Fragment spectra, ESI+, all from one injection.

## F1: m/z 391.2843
strong (>30%): 145.1010 [C11H13+] 309.2578 [C23H33+ (CH6O4 lost)] 355.2631 [C24H35O2+ (2 H2O lost)]
medium (5-30%): 133.1008 [C10H13+] 147.1165 [C11H15+] 149.1322 [C11H17+] 159.1166 [C12H15+] 161.1324 [C12H17+] 199.1479 [C15H19+] 201.1632 [C15H21+] 213.1637 [C16H21+] 215.1791 [C16H23+] 227.1792 [C17H23+] 245.1535 [C16H21O2+] 310.2609 319.2422 [C24H31+ (H8O4 lost)] 337.2529 [C24H33O+ (3 H2O lost)] 356.2666
Best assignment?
C24H38O4, seen as [M+H]+. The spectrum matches 12-Ketolithocholic acid, CC(CCC(=O)O)C1CCC2C3CCC4CC(O)CCC4(C)C3CC(=O)C12C (MSI level 2). Compound class: Lipids and lipid-like molecules > Steroids and steroid derivatives. Retention time: 5.7 min.

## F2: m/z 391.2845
strong (>30%): 145.1011 [C11H13+] 309.2576 [C23H33+ (CH6O4 lost)] 355.2630 [C24H35O2+ (2 H2O lost)]
medium (5-30%): 119.0851 [C9H11+] 133.1009 [C10H13+] 147.1167 [C11H15+] 149.1322 [C11H17+] 159.1168 [C12H15+] 161.1322 [C12H17+] 199.1478 [C15H19+] 201.1636 [C15H21+] 213.1637 [C16H21+] 215.1792 [C16H23+] 227.1792 [C17H23+] 310.2617 319.2423 [C24H31+ (H8O4 lost)] 337.2527 [C24H33O+ (3 H2O lost)] 356.2662
Identity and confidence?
Level 2: 12-Ketolithocholic acid | C24H38O4 | [M+H]+ | CC(CCC(=O)O)C1CCC2C3CCC4CC(O)CCC4(C)C3CC(=O)C12C. Belongs to Lipids and lipid-like molecules / Steroids and steroid derivatives. Retention time: 5.8 min.

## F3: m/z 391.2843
strong (>30%): 145.1014 [C11H13+] 147.1163 [C11H15+] 159.1166 [C12H15+] 161.1324 [C12H17+] 199.1483 [C15H19+] 213.1631 [C16H21+] 215.1791 [C16H23+] 309.2583 [C23H33+ (CH6O4 lost)] 325.2517 355.2634 [C24H35O2+ (2 H2O lost)]
medium (5-30%): 133.1003 [C10H13+] 185.1316 [C14H17+] 201.1636 [C15H21+] 307.2417 310.2645 326.2549 337.2542 353.2474
What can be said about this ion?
[M+H]+ of C24H38O4. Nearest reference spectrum 12-Ketolithocholic acid, CC(CCC(=O)O)C1CCC2C3CCC4CC(O)CCC4(C)C3CC(=O)C12C; the fit is partial, so an isomer is as likely. Compound class: Lipids and lipid-like molecules / Steroids and steroid derivatives. Retention time: 5.8 min.

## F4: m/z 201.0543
strong (>30%): 127.0544 [C10H7+ (C2H2O3 lost)] 155.0493 [C11H7O+ (CH2O2 lost)] 183.0439 [C12H7O2+ (H2O lost)]
medium (5-30%): 103.0534 [C8H7+ (C4H2O3 lost)] 128.0565 184.0455 201.0535 [C12H9O3+ (precursor)]
What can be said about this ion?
Tentative composition C12H9O3+. Estimated probability 0.85. Retention time: 5.8 min.

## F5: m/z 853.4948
strong (>30%): 127.0388 [C6H7O3+] 187.0599 [C8H11O5+] 247.0813 [C10H15O7+]
medium (5-30%): 97.0279 [C5H5O2+] 109.0285 [C6H5O2+] 169.0501 [C8H9O4+] 188.0647 229.0716 421.3436 439.3553 [C30H47O2+] 457.3688 458.3713
weak (<5%): 128.0409 135.1153 241.0738 248.0849 379.1246 440.3572
Best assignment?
Likely formula C45H72O15 ([M+H]+, ion C45H73O15+). Estimated probability 0.91. Retention time: 5.8 min.

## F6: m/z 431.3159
strong (>30%): 119.0846 [C9H11+] 135.0800 [C9H11O+] 377.2835 [C27H37O+ (3 H2O lost)] 395.2921 [C27H39O2+ (2 H2O lost)]
medium (5-30%): 107.0856 [C8H11+] 120.0881 143.0842 145.1003 [C11H13+] 157.1003 [C12H13+] 159.1188 161.0950 [C11H13O+] 161.1329 [C12H17+] 169.1006 [C13H13+] 183.1154 225.1640 [C17H21+] 269.1926 355.2654 396.2985
What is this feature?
Ion formula C27H43O4+; adduct and structure open. Estimated probability 1.00. Retention time: 5.9 min.

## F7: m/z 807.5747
strong (>30%): 415.2823
medium (5-30%): 357.2792 [C24H37O2+] 413.2668 416.2860 433.2933
weak (<5%): 358.2825 414.2704 417.2887 434.2968
Which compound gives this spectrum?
Ion formula C48H80NaO8+; adduct and structure open. Likely class: Steroids and steroid derivatives. Estimated probability 1.00. Retention time: 6.1 min.

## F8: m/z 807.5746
strong (>30%): 413.2666 415.2823
medium (5-30%): 357.2793 [C24H37O2+] 414.2703 416.2860 433.2929
weak (<5%): 358.2827 417.2885 434.2968
What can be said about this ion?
Ion formula C48H80NaO8+; adduct and structure open. Likely class: Steroids and steroid derivatives. Estimated probability 1.00. Retention time: 6.1 min.

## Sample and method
Source: Acinonyx jubatus
Mass spectrometer: maXis
Preparation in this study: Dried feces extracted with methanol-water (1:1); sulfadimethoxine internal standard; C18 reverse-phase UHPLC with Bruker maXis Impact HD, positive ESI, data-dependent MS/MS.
Run details: material: feces; time: DAY 181; health: healthy; method: C18 positive ESI maXis
Data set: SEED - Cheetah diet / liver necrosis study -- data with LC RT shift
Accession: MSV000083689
